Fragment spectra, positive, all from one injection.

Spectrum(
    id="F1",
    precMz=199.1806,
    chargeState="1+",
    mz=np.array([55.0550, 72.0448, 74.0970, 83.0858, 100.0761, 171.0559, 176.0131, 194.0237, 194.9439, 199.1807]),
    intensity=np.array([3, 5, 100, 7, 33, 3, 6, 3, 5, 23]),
    annotation=["", "C3H6NO+", "C4H12N+", "C6H11+", "C5H10NO+ loss of C6H13N", "", "", "", "", "precursor"]
)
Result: Likely formula C11H22N2O ([M+H]+, ion C11H23N2O+). Estimated probability 0.95. Observed at 1.7 min.
Chance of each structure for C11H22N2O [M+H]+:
- 3-cyclohexyl-1,1-diethylurea, CCN(CC)C(=O)NC1CCCCC1 20%
- none of these 80%

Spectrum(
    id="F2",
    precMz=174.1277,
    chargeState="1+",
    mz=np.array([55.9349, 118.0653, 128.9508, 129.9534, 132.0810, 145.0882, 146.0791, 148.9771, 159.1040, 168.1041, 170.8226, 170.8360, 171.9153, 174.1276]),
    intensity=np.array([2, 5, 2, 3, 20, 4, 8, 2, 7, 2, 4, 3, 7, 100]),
    annotation=["", "C8H8N+ loss of C4H8", "", "", "C9H10N+ loss of C3H6", "C10H11N+•", "", "", "C11H13N+•", "", "", "", "", "precursor"]
)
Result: Likely formula C12H15N ([M+H]+, ion C12H16N+). Estimated probability 0.92. Observed at 7.0 min.

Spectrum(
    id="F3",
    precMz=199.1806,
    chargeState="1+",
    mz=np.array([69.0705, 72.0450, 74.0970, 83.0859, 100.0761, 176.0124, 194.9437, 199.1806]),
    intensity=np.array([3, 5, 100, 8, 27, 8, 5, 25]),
    annotation=["", "C3H6NO+", "C4H12N+", "C6H11+", "C5H10NO+ loss of C6H13N", "", "", "precursor"]
)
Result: Likely formula C11H22N2O ([M+H]+, ion C11H23N2O+). Likely class: Organic carbonic acids and derivatives. Estimated probability 0.95. Observed at 1.1 min.
Chance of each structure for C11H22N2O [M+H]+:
- 3-cyclohexyl-1,1-diethylurea, CCN(CC)C(=O)NC1CCCCC1 20%
- none of these 80%

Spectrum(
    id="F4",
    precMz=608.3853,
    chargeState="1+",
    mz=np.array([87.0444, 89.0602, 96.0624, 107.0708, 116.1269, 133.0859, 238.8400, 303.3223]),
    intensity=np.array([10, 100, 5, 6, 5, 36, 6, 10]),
    annotation=["C4H7O2+", "C4H9O2+ (piece *CCOCCO)", "", "C4H11O3+ (piece *OCCOCCO)", "", "C6H13O3+ (piece *CCOCCOCCO)", "", ""]
)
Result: C26H54O14, seen as [M+NH4]+; assigned to HO-PEG13-OH, OCCOCCOCCOCCOCCOCCOCCOCCOCCOCCOCCOCCOCCO. Likely class: Organooxygen compounds. Estimated probability 0.94. Observed at 4.2 min.
Chance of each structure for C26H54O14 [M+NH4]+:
- HO-PEG13-OH, OCCOCCOCCOCCOCCOCCOCCOCCOCCOCCOCCOCCOCCO 94%
- none of these 6%

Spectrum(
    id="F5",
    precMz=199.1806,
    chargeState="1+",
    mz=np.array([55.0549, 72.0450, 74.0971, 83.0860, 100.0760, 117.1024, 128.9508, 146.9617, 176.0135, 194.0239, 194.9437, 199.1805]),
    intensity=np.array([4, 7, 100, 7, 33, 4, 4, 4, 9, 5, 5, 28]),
    annotation=["C4H7+", "C3H6NO+", "C4H12N+", "C6H11+", "C5H10NO+ loss of C6H13N", "", "", "", "", "", "", "precursor"]
)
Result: Likely formula C11H22N2O ([M+H]+, ion C11H23N2O+). Estimated probability 0.96. Observed at 3.0 min.
Chance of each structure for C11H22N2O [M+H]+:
- 3-cyclohexyl-1,1-diethylurea, CCN(CC)C(=O)NC1CCCCC1 45%
- none of these 55%

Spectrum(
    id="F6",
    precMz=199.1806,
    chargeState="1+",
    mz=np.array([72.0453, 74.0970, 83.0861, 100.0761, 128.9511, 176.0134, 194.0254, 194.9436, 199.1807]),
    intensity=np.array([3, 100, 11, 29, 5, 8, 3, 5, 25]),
    annotation=["", "C4H12N+", "C6H11+", "C5H10NO+ loss of C6H13N", "", "", "", "", "precursor"]
)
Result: Likely formula C11H22N2O ([M+H]+, ion C11H23N2O+). Estimated probability 0.95. Observed at 2.7 min.
Chance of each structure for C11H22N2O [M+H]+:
- 3-cyclohexyl-1,1-diethylurea, CCN(CC)C(=O)NC1CCCCC1 20%
- none of these 80%

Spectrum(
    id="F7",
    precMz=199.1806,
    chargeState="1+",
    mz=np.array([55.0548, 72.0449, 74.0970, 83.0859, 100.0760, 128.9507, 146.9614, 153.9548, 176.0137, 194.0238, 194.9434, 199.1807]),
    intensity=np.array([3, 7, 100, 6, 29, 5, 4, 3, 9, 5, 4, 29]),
    annotation=["", "C3H6NO+", "C4H12N+", "C6H11+", "C5H10NO+ loss of C6H13N", "", "", "", "", "", "", "precursor"]
)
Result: Likely formula C11H22N2O ([M+H]+, ion C11H23N2O+). Estimated probability 0.94. Observed at 2.8 min.
Chance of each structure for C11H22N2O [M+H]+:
- 3-cyclohexyl-1,1-diethylurea, CCN(CC)C(=O)NC1CCCCC1 20%
- none of these 80%

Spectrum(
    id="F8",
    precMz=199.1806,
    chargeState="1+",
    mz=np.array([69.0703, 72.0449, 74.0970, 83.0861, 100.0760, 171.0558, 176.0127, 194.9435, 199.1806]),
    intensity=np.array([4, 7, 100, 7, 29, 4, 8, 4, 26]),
    annotation=["", "C3H6NO+", "C4H12N+", "C6H11+", "C5H10NO+ loss of C6H13N", "", "", "", "precursor"]
)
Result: Likely formula C11H22N2O ([M+H]+, ion C11H23N2O+). Estimated probability 0.95. Observed at 1.0 min.
Chance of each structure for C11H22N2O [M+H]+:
- 3-cyclohexyl-1,1-diethylurea, CCN(CC)C(=O)NC1CCCCC1 20%
- none of these 80%

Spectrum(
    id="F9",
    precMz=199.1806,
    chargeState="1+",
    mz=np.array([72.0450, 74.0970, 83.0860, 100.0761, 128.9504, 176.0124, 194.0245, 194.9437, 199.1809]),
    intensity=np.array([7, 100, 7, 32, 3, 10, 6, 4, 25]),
    annotation=["C3H6NO+", "C4H12N+", "C6H11+", "C5H10NO+ loss of C6H13N", "", "", "", "", "precursor"]
)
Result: Likely formula C11H22N2O ([M+H]+, ion C11H23N2O+). Estimated probability 0.94. Observed at 1.6 min.
Chance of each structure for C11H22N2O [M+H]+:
- 3-cyclohexyl-1,1-diethylurea, CCN(CC)C(=O)NC1CCCCC1 20%
- none of these 80%

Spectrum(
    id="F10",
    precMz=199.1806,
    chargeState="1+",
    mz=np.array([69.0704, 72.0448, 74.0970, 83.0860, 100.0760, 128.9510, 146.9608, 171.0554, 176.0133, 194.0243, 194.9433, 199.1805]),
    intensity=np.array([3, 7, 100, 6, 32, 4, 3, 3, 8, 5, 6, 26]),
    annotation=["", "C3H6NO+", "C4H12N+", "C6H11+", "C5H10NO+ loss of C6H13N", "", "", "", "", "", "", "precursor"]
)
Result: Likely formula C11H22N2O ([M+H]+, ion C11H23N2O+). Likely class: Organic carbonic acids and derivatives. Estimated probability 0.95. Observed at 2.3 min.
Chance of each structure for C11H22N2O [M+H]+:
- 3-cyclohexyl-1,1-diethylurea, CCN(CC)C(=O)NC1CCCCC1 20%
- none of these 80%

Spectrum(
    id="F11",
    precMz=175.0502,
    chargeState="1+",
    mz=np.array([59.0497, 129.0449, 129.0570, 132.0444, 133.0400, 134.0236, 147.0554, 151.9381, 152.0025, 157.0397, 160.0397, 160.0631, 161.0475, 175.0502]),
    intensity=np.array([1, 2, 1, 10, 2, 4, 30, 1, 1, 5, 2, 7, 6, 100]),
    annotation=["", "C8H5N2+ loss of CH2O2", "", "C8H6NO+ loss of HNCO", "C7H5N2O+ loss of C2H2O", "C7H4NO2+ loss of C2H3N", "C8H7N2O+ loss of CO", "", "", "C9H5N2O+ loss of H2O", "", "", "", "precursor"]
)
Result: The ion is C9H7N2O2+. Estimated probability 1.00. Observed at 1.1 min.

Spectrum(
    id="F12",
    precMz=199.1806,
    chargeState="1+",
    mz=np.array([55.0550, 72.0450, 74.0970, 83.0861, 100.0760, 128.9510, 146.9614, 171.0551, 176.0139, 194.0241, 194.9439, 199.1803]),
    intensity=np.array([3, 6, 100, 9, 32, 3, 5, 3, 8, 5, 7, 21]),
    annotation=["", "C3H6NO+", "C4H12N+", "C6H11+", "C5H10NO+ loss of C6H13N", "", "", "", "", "", "", "precursor"]
)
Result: Likely formula C11H22N2O ([M+H]+, ion C11H23N2O+). Estimated probability 0.94. Observed at 2.9 min.
Chance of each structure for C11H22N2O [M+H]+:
- 3-cyclohexyl-1,1-diethylurea, CCN(CC)C(=O)NC1CCCCC1 20%
- none of these 80%

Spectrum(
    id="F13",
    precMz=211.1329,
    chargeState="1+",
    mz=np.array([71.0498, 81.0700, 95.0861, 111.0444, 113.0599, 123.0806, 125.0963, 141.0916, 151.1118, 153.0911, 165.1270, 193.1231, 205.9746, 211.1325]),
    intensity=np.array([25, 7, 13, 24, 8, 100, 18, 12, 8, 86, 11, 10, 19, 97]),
    annotation=["C4H7O+", "C6H9+", "C7H11+", "C6H7O2+", "C6H9O2+ loss of C6H10O", "C8H11O+ loss of C4H8O2", "C8H13O+ loss of C4H6O2", "C8H13O2+ loss of C4H6O", "C10H15O+ loss of C2H4O2", "C9H13O2+ loss of C3H6O", "C11H17O+ loss of CH2O2", "C12H17O2+ loss of H2O", "", "precursor"]
)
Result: The ion is C12H19O3+. Estimated probability 1.00. Observed at 6.3 min.

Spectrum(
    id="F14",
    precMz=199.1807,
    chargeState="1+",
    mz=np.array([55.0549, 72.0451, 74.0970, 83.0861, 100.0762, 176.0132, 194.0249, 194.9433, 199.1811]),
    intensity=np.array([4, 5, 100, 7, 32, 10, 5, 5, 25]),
    annotation=["C4H7+", "C3H6NO+", "C4H12N+", "C6H11+", "C5H10NO+ loss of C6H13N", "", "", "", "precursor"]
)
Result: Likely formula C11H22N2O ([M+H]+, ion C11H23N2O+). Likely class: Organic carbonic acids and derivatives. Estimated probability 0.95. Observed at 1.8 min.
Chance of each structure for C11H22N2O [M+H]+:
- 3-cyclohexyl-1,1-diethylurea, CCN(CC)C(=O)NC1CCCCC1 20%
- none of these 80%

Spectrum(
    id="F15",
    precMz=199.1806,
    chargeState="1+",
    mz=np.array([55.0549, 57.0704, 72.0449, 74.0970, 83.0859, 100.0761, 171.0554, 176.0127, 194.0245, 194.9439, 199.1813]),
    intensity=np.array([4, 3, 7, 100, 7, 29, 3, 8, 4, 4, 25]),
    annotation=["C4H7+", "", "C3H6NO+", "C4H12N+", "C6H11+", "C5H10NO+ loss of C6H13N", "", "", "", "", "precursor"]
)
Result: Likely formula C11H22N2O ([M+H]+, ion C11H23N2O+). Likely class: Organic carbonic acids and derivatives. Estimated probability 0.95. Observed at 1.2 min.
Chance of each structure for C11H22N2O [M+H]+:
- 3-cyclohexyl-1,1-diethylurea, CCN(CC)C(=O)NC1CCCCC1 20%
- none of these 80%

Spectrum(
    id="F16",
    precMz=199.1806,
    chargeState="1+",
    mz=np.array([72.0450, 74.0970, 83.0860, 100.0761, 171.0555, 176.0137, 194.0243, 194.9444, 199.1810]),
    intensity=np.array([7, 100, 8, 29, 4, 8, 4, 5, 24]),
    annotation=["C3H6NO+", "C4H12N+", "C6H11+", "C5H10NO+ loss of C6H13N", "", "", "", "", "precursor"]
)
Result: Likely formula C11H22N2O ([M+H]+, ion C11H23N2O+). Likely class: Organic carbonic acids and derivatives. Estimated probability 0.94. Observed at 1.5 min.
Chance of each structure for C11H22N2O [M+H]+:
- 3-cyclohexyl-1,1-diethylurea, CCN(CC)C(=O)NC1CCCCC1 20%
- none of these 80%

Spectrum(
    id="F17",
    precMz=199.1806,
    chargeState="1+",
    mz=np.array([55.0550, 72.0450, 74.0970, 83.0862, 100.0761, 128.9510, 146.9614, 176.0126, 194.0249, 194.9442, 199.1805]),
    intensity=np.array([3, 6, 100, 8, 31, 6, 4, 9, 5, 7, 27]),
    annotation=["", "C3H6NO+", "C4H12N+", "C6H11+", "C5H10NO+ loss of C6H13N", "", "", "", "", "", "precursor"]
)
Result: Likely formula C11H22N2O ([M+H]+, ion C11H23N2O+). Likely class: Organic carbonic acids and derivatives. Estimated probability 0.94. Observed at 3.1 min.
Chance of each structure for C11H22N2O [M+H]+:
- 3-cyclohexyl-1,1-diethylurea, CCN(CC)C(=O)NC1CCCCC1 20%
- none of these 80%

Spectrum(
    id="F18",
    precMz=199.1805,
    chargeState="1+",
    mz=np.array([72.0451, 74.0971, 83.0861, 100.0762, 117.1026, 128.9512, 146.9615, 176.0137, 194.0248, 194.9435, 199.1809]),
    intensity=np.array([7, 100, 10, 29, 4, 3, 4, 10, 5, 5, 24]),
    annotation=["C3H6NO+", "C4H12N+", "C6H11+", "C5H10NO+ loss of C6H13N", "", "", "", "", "", "", "precursor"]
)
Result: Likely formula C11H22N2O ([M+H]+, ion C11H23N2O+). Estimated probability 0.96. Observed at 2.6 min.
Chance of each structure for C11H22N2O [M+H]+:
- 3-cyclohexyl-1,1-diethylurea, CCN(CC)C(=O)NC1CCCCC1 45%
- none of these 55%

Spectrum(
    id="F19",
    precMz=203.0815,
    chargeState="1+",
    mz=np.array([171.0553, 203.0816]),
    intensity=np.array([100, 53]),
    annotation=["C10H7N2O+ loss of CH4O", "precursor"]
)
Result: Likely formula C11H10N2O2 ([M+H]+, ion C11H11N2O2+). Estimated probability 0.91. Observed at 5.1 min.

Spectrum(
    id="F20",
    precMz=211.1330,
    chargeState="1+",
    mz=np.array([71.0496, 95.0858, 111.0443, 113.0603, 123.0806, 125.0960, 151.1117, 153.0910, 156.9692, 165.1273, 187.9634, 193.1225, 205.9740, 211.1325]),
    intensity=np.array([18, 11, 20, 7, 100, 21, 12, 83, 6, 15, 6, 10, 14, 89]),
    annotation=["C4H7O+", "C7H11+", "C6H7O2+", "C6H9O2+ loss of C6H10O", "C8H11O+ loss of C4H8O2", "C8H13O+ loss of C4H6O2", "C10H15O+ loss of C2H4O2", "C9H13O2+ loss of C3H6O", "", "C11H17O+ loss of CH2O2", "", "C12H17O2+ loss of H2O", "", "precursor"]
)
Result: The ion is C12H19O3+. Estimated probability 1.00. Observed at 6.2 min.

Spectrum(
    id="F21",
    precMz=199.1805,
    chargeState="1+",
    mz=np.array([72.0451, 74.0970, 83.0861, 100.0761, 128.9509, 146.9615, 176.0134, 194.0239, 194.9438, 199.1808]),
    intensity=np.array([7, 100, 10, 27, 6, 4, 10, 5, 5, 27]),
    annotation=["C3H6NO+", "C4H12N+", "C6H11+", "C5H10NO+ loss of C6H13N", "", "", "", "", "", "precursor"]
)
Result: Likely formula C11H22N2O ([M+H]+, ion C11H23N2O+). Likely class: Organic carbonic acids and derivatives. Estimated probability 0.96. Observed at 3.2 min.
Chance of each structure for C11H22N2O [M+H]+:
- 3-cyclohexyl-1,1-diethylurea, CCN(CC)C(=O)NC1CCCCC1 45%
- none of these 55%

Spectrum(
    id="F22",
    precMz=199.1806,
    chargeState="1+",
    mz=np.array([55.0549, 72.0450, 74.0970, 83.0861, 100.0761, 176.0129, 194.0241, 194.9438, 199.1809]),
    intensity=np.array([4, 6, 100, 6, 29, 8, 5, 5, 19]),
    annotation=["", "C3H6NO+", "C4H12N+", "C6H11+", "C5H10NO+ loss of C6H13N", "", "", "", "precursor"]
)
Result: Likely formula C11H22N2O ([M+H]+, ion C11H23N2O+). Estimated probability 0.95. Observed at 1.9 min.
Chance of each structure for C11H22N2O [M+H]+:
- 3-cyclohexyl-1,1-diethylurea, CCN(CC)C(=O)NC1CCCCC1 20%
- none of these 80%

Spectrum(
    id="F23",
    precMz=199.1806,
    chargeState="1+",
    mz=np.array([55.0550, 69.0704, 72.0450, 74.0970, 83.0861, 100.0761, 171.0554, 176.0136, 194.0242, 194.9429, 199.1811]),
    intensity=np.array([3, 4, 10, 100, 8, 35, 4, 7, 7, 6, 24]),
    annotation=["", "", "C3H6NO+", "C4H12N+", "C6H11+", "C5H10NO+ loss of C6H13N", "", "", "", "", "precursor"]
)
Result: Likely formula C11H22N2O ([M+H]+, ion C11H23N2O+). Likely class: Organic carbonic acids and derivatives. Estimated probability 0.94. Observed at 1.4 min.
Chance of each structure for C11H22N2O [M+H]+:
- 3-cyclohexyl-1,1-diethylurea, CCN(CC)C(=O)NC1CCCCC1 20%
- none of these 80%

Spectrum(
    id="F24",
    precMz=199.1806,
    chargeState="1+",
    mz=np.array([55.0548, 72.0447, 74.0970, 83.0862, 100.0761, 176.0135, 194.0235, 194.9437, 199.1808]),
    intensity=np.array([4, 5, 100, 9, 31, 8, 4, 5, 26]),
    annotation=["", "C3H6NO+", "C4H12N+", "C6H11+", "C5H10NO+ loss of C6H13N", "", "", "", "precursor"]
)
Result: Likely formula C11H22N2O ([M+H]+, ion C11H23N2O+). Likely class: Organic carbonic acids and derivatives. Estimated probability 0.95. Observed at 2.0 min.
Chance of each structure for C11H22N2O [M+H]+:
- 3-cyclohexyl-1,1-diethylurea, CCN(CC)C(=O)NC1CCCCC1 20%
- none of these 80%

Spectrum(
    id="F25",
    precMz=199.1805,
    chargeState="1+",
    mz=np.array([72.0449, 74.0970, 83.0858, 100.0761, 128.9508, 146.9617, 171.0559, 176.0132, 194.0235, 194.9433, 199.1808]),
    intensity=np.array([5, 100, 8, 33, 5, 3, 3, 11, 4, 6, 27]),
    annotation=["C3H6NO+", "C4H12N+", "C6H11+", "C5H10NO+ loss of C6H13N", "", "", "", "", "", "", "precursor"]
)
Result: Likely formula C11H22N2O ([M+H]+, ion C11H23N2O+). Estimated probability 0.96. Observed at 2.4 min.
Chance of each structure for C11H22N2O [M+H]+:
- 3-cyclohexyl-1,1-diethylurea, CCN(CC)C(=O)NC1CCCCC1 45%
- none of these 55%

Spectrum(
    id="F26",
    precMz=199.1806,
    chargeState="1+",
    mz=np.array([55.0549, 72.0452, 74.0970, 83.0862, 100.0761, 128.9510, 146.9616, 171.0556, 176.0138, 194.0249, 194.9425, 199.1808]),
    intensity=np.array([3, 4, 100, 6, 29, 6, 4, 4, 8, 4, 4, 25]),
    annotation=["", "C3H6NO+", "C4H12N+", "C6H11+", "C5H10NO+ loss of C6H13N", "", "", "", "", "", "", "precursor"]
)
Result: Likely formula C11H22N2O ([M+H]+, ion C11H23N2O+). Estimated probability 0.94. Observed at 2.5 min.
Chance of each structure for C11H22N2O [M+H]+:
- 3-cyclohexyl-1,1-diethylurea, CCN(CC)C(=O)NC1CCCCC1 20%
- none of these 80%

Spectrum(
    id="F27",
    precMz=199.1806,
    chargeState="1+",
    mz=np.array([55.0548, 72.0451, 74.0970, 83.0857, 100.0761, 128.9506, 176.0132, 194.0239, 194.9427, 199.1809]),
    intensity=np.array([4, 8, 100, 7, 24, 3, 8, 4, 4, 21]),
    annotation=["", "C3H6NO+", "C4H12N+", "C6H11+", "C5H10NO+ loss of C6H13N", "", "", "", "", "precursor"]
)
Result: Likely formula C11H22N2O ([M+H]+, ion C11H23N2O+). Likely class: Organic carbonic acids and derivatives. Estimated probability 0.95. Observed at 2.2 min.
Chance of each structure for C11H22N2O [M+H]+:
- 3-cyclohexyl-1,1-diethylurea, CCN(CC)C(=O)NC1CCCCC1 20%
- none of these 80%

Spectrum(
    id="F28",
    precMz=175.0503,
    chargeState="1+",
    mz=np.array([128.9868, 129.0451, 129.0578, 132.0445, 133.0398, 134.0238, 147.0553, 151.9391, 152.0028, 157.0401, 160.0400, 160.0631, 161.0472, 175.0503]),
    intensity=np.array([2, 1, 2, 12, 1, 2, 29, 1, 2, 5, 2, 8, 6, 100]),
    annotation=["", "C8H5N2+ loss of CH2O2", "", "C8H6NO+ loss of HNCO", "C7H5N2O+ loss of C2H2O", "C7H4NO2+ loss of C2H3N", "C8H7N2O+ loss of CO", "", "", "C9H5N2O+ loss of H2O", "", "", "", "precursor"]
)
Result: The ion is C9H7N2O2+. Estimated probability 1.00. Observed at 1.0 min.

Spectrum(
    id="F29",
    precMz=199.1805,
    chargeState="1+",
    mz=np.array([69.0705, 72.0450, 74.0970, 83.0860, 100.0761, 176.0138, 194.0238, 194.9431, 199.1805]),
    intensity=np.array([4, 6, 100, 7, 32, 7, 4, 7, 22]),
    annotation=["C5H9+", "C3H6NO+", "C4H12N+", "C6H11+", "C5H10NO+ loss of C6H13N", "", "", "", "precursor"]
)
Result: Likely formula C11H22N2O ([M+H]+, ion C11H23N2O+). Estimated probability 0.95. Observed at 1.3 min.
Chance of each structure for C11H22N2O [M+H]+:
- 3-cyclohexyl-1,1-diethylurea, CCN(CC)C(=O)NC1CCCCC1 20%
- none of these 80%

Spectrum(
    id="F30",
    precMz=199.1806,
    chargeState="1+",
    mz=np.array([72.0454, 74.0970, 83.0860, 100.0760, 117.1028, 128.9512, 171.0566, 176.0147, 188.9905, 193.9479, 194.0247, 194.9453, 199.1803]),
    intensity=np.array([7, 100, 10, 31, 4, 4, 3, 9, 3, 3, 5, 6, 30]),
    annotation=["C3H6NO+", "C4H12N+", "C6H11+", "C5H10NO+ loss of C6H13N", "", "", "", "", "", "", "", "", "precursor"]
)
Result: Likely formula C11H22N2O ([M+H]+, ion C11H23N2O+). Likely class: Organic carbonic acids and derivatives. Estimated probability 0.93. Observed at 2.1 min.
Chance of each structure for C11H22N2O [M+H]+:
- 3-cyclohexyl-1,1-diethylurea, CCN(CC)C(=O)NC1CCCCC1 20%
- none of these 80%

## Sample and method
Mass spectrometer: Q Exactive HF
Run type: blank
Title: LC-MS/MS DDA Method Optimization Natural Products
